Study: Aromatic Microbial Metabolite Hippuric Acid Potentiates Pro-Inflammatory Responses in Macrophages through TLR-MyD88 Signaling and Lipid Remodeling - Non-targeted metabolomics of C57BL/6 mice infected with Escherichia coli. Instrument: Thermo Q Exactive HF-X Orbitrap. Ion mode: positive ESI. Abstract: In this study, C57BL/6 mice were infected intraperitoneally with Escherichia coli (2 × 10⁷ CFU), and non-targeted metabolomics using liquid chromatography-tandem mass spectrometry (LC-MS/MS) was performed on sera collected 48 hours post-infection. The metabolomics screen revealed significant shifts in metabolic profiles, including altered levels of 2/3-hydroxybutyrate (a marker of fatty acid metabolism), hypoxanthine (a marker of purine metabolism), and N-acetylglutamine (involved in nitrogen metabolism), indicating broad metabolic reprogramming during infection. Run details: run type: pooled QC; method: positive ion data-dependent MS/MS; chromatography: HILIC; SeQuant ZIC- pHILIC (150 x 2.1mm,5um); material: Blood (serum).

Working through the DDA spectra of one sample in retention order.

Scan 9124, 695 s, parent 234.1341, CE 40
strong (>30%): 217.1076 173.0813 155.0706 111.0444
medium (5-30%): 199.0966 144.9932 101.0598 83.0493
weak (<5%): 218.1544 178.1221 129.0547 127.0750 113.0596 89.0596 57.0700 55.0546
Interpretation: Ion formula C10H20NO5+; adduct and structure open. Estimated probability 1.00.
Peaks: 55.0546 C4H7+ (loss of C6H13NO5); 83.0493 C5H7O+ (loss of C5H13NO4); 101.0598 C5H9O2+ (loss of C5H11NO3); 111.0444 C6H7O2+ (loss of C4H13NO3); 155.0706 C8H11O3+ (loss of C2H9NO2); 173.0813 C8H13O4+ (loss of C2H7NO); 199.0966 C10H15O4+ (loss of H2O + NH3); 217.1076 C10H17O5+ (loss of NH3)

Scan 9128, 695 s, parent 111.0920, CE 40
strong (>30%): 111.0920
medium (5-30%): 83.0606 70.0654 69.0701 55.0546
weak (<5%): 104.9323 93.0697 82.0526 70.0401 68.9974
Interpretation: Ion formula C6H11N2+; adduct and structure open. Estimated probability 1.00.
Peaks: 55.0546 C4H7+ (loss of C2H4N2); 69.0701 C5H9+ (loss of CH2N2); 70.0654 C4H8N+ (loss of C2H3N); 83.0606 C4H7N2+ (loss of C2H4); 111.0920 C6H11N2+ (precursor)

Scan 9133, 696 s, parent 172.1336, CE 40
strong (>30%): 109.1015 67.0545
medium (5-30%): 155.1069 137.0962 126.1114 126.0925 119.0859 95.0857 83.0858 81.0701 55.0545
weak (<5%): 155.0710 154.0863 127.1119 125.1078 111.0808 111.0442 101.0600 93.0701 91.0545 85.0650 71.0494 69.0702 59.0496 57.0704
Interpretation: Ion formula C9H18NO2+; adduct and structure open. Estimated probability 1.00.
Peaks: 55.0545 C4H7+ (loss of C5H11NO2); 59.0496 C3H7O+ (loss of C6H11NO); 67.0545 C5H7+ (loss of C4H11NO2); 81.0701 C6H9+ (loss of C3H9NO2); 83.0858 C6H11+ (loss of C3H7NO2); 95.0857 C7H11+ (loss of C2H7NO2); 101.0600 C5H9O2+ (loss of C4H9N); 109.1015 C8H13+ (loss of CH5NO2); 111.0808 C7H11O+ (loss of C2H7NO); 119.0859 C9H11+ (loss of 2 H2O + NH3); 137.0962 C9H13O+ (loss of H2O + NH3); 155.1069 C9H15O2+ (loss of NH3)

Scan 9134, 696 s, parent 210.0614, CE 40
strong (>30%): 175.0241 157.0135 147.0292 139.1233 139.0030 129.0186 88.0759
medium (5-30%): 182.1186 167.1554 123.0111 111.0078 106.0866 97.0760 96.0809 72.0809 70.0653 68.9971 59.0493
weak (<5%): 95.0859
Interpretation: Ion formula C6H12NO7+; adduct and structure open. Estimated probability 1.00.
Peaks: 59.0493 C3H7O+ (loss of C3H5NO6); 68.9971 C3HO2+ (loss of C3H11NO5); 111.0078 C5H3O3+ (loss of CH9NO4); 129.0186 C5H5O4+ (loss of CH7NO3); 147.0292 C5H7O5+ (loss of CH5NO2); 157.0135 C6H5O5+ (loss of 2 H2O + NH3); 175.0241 C6H7O6+ (loss of H2O + NH3)

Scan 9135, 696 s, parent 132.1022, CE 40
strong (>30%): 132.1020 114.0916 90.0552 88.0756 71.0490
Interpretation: Likely formula C6H13NO2 ([M+H]+, ion C6H14NO2+). Estimated probability 0.90.
Peaks: 71.0490 C4H7O+ (loss of C2H7NO); 88.0756 C4H10NO+ (loss of C2H4O); 90.0552 C3H8NO2+ (loss of C3H6); 114.0916 C6H12NO+ (loss of H2O); 132.1020 C6H14NO2+ (precursor)
Candidates for C6H13NO2 [M+H]+, with the chance of each: 0.11 4-(2-Hydroxyethyl)morpholine, OCCN1CCOCC1; 0.89 other

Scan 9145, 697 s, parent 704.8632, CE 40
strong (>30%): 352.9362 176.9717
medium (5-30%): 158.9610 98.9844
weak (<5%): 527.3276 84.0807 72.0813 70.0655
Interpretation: No confident match or formula.

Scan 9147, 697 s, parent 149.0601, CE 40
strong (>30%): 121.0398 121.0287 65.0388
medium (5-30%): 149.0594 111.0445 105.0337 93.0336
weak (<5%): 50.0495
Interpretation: Ion formula C9H9O2+; adduct and structure open. Estimated probability 1.00.
Peaks: 65.0388 C5H5+ (loss of C4H4O2); 93.0336 C6H5O+ (loss of C3H4O); 105.0337 C7H5O+ (loss of C2H4O); 111.0445 C6H7O2+ (loss of C3H2); 121.0287 C7H5O2+ (loss of C2H4); 149.0594 C9H9O2+ (precursor)
Candidates for C9H10O3 [M+H-H2O]+, with the chance of each: 0.20 Ethyl salicylate, CCOC(=O)c1ccccc1O; 0.03 2-Ethoxybenzoic acid, CCOc1ccccc1C(=O)O; 0.77 other

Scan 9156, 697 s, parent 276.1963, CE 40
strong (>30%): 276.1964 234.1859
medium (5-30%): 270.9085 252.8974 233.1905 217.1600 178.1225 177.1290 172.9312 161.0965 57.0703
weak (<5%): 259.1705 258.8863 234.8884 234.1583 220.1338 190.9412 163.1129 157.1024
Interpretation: Ion formula C17H26NO2+; adduct and structure open. Estimated probability 0.93.
Peaks: 57.0703 C4H9+; 161.0965 C11H13O+ (loss of C6H13NO); 178.1225 C11H16NO+ (loss of C6H10O); 217.1600 C15H21O+ (loss of C2H5NO); 233.1905 C16H25O+ (loss of HNCO); 234.1859 C15H24NO+ (loss of C2H2O); 276.1964 C17H26NO2+ (precursor)
Candidates for C17H25NO2 [M+H]+, with the chance of each: 0.10 CC(C)(C)c1cc(C2CC(=O)N2)cc(C(C)(C)C)c1O (in silico); 0.03 3-(3,5-ditert-butyl-2-hydroxyphenyl)prop-2-enamide, CC(C)(C)c1cc(C=CC(N)=O)c(O)c(C(C)(C)C)c1; 0.87 other

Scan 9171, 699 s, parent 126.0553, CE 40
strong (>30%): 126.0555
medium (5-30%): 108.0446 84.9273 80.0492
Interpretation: Ion formula C6H8NO2+; adduct and structure open. Estimated probability 0.99.
Peaks: 80.0492 C5H6N+ (loss of CH2O2); 108.0446 C6H6NO+ (loss of H2O); 126.0555 C6H8NO2+ (precursor)

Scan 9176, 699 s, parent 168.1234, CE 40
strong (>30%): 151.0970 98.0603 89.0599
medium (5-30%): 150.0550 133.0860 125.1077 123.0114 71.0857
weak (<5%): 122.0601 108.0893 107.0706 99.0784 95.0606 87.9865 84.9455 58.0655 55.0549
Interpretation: Ion formula C6H18NO4+; adduct and structure open. Estimated probability 1.00.
Peaks: 71.0857 C5H11+ (loss of CH7NO4); 89.0599 C4H9O2+ (loss of C2H9NO2); 107.0706 C4H11O3+ (loss of C2H7NO); 133.0860 C6H13O3+ (loss of H2O + NH3); 151.0970 C6H15O4+ (loss of NH3)

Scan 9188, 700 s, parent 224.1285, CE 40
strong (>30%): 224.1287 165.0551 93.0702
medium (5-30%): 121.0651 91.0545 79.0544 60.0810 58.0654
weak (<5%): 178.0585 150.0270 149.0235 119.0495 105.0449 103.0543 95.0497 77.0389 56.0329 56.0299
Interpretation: Ion formula C12H18NO3+; adduct and structure open. Estimated probability 1.00.
Peaks: 58.0654 C3H8N+ (loss of C9H10O3); 60.0810 C3H10N+ (loss of C9H8O3); 77.0389 C6H5+ (loss of C6H13NO3); 79.0544 C6H7+ (loss of C6H11NO3); 91.0545 C7H7+ (loss of C5H11NO3); 93.0702 C7H9+ (loss of C5H9NO3); 95.0497 C6H7O+ (loss of C6H11NO2); 103.0543 C8H7+ (loss of C4H11NO3); 119.0495 C8H7O+ (loss of C4H11NO2); 121.0651 C8H9O+ (loss of C4H9NO2); 165.0551 C9H9O3+ (loss of C3H9N); 224.1287 C12H18NO3+ (precursor)
Candidates for C12H18NO3 [M]+, with the chance of each: 0.10 tyrosine betaine, C[N+](C)(C)C(Cc1ccc(O)cc1)C(=O)O; 0.05 C[N+](C)(C)CC(OC(=O)O)c1ccccc1 (in silico); 0.85 other

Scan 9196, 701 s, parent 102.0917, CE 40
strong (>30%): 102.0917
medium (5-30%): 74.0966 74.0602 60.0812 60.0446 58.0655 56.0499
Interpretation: Ion formula C5H12NO+; adduct and structure open. Estimated probability 1.00.
Peaks: 56.0499 C3H6N+ (loss of C2H6O); 58.0655 C3H8N+ (loss of C2H4O); 60.0446 C2H6NO+ (loss of C3H6); 60.0812 C3H10N+ (loss of C2H2O); 74.0602 C3H8NO+ (loss of C2H4); 74.0966 C4H12N+ (loss of CO); 102.0917 C5H12NO+ (precursor)

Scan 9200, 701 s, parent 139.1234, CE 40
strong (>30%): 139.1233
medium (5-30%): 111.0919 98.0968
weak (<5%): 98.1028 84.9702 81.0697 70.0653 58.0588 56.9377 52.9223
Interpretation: Ion formula C8H15N2+; adduct and structure open. Estimated probability 1.00.
Peaks: 70.0653 C4H8N+ (loss of C4H7N); 81.0697 C6H9+ (loss of C2H6N2); 98.0968 C6H12N+ (loss of C2H3N); 111.0919 C6H11N2+ (loss of C2H4); 139.1233 C8H15N2+ (precursor)

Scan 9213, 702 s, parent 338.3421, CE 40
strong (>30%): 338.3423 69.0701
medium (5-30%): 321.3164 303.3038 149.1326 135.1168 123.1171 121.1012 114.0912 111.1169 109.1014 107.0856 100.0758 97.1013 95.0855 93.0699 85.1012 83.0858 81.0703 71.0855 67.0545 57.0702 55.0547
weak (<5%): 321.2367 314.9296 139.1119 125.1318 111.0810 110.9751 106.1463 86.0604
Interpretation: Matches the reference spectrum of FA 22:1 amide: C22H43NO, ion [M+H]+. The chain is known only by its carbons and double bonds.
Peaks: 55.0547 C4H7+; 57.0702 C4H9+; 67.0545 C5H7+; 69.0701 C5H9+; 71.0855 C5H11+; 81.0703 C6H9+; 83.0858 C6H11+; 85.1012 C6H13+; 86.0604 C4H8NO+; 93.0699 C7H9+; 95.0855 C7H11+; 97.1013 C7H13+; 100.0758 C5H10NO+; 107.0856 C8H11+; 109.1014 C8H13+; 111.0810 C7H11O+; 111.1169 C8H15+; 114.0912 C6H12NO+; 121.1012 C9H13+; 123.1171 C9H15+; 125.1318 C9H17+; 135.1168 C10H15+; 139.1119 C9H15O+ (loss of C13H29N); 149.1326 C11H17+ (loss of C11H27NO); 321.3164 C22H41O+ (loss of NH3); 338.3423 C22H44NO+ (precursor)

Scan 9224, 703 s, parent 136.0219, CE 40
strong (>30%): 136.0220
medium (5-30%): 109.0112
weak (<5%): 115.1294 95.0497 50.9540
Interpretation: Ion formula C7H6NS+; adduct and structure open. Estimated probability 0.92.
Peaks: 109.0112 C6H5S+ (loss of HCN); 136.0220 C7H6NS+ (precursor)

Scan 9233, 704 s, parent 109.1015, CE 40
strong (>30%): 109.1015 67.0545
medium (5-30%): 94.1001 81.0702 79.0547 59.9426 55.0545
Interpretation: Ion formula C8H13+; adduct and structure open. Estimated probability 1.00.
Peaks: 55.0545 C4H7+ (loss of C4H6); 67.0545 C5H7+ (loss of C3H6); 79.0547 C6H7+ (loss of C2H6); 81.0702 C6H9+ (loss of C2H4); 109.1015 C8H13+ (precursor)

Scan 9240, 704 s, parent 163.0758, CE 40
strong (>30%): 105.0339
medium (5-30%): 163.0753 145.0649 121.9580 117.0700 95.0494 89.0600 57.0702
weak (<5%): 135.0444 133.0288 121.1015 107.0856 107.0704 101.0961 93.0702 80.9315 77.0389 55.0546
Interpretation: Likely formula C10H10O2 ([M+H]+, ion C10H11O2+). Estimated probability 0.91.
Peaks: 55.0546 C4H7+ (loss of C6H4O2); 95.0494 C6H7O+ (loss of C4H4O); 105.0339 C7H5O+ (loss of C3H6O); 117.0700 C9H9+ (loss of CH2O2); 135.0444 C8H7O2+ (loss of C2H4); 145.0649 C10H9O+ (loss of H2O); 163.0753 C10H11O2+ (precursor)
Candidates for C10H10O2 [M+H]+, with the chance of each: 0.41 Allyl benzoate, C=CCOC(=O)c1ccccc1; 0.19 Benzoylacetone, CC(=O)CC(=O)c1ccccc1; 0.07 cyclopropyl benzoate, O=C(OC1CC1)c1ccccc1; 0.33 other

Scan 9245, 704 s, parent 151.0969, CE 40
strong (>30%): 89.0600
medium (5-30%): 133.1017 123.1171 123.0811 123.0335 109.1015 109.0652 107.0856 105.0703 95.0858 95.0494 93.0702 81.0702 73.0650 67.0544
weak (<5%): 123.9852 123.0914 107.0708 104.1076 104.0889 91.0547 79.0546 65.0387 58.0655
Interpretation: Likely formula C6H14O4 ([M+H]+, ion C6H15O4+). Estimated probability 0.99.
Peaks: 67.0544 C5H7+ (loss of CH8O4); 73.0650 C4H9O+ (loss of C2H6O3); 89.0600 C4H9O2+ (loss of C2H6O2)
Candidates for C6H14O4 [M+H]+, with the chance of each: 0.51 Triethylene glycol, OCCOCCOCCO; 0.49 other
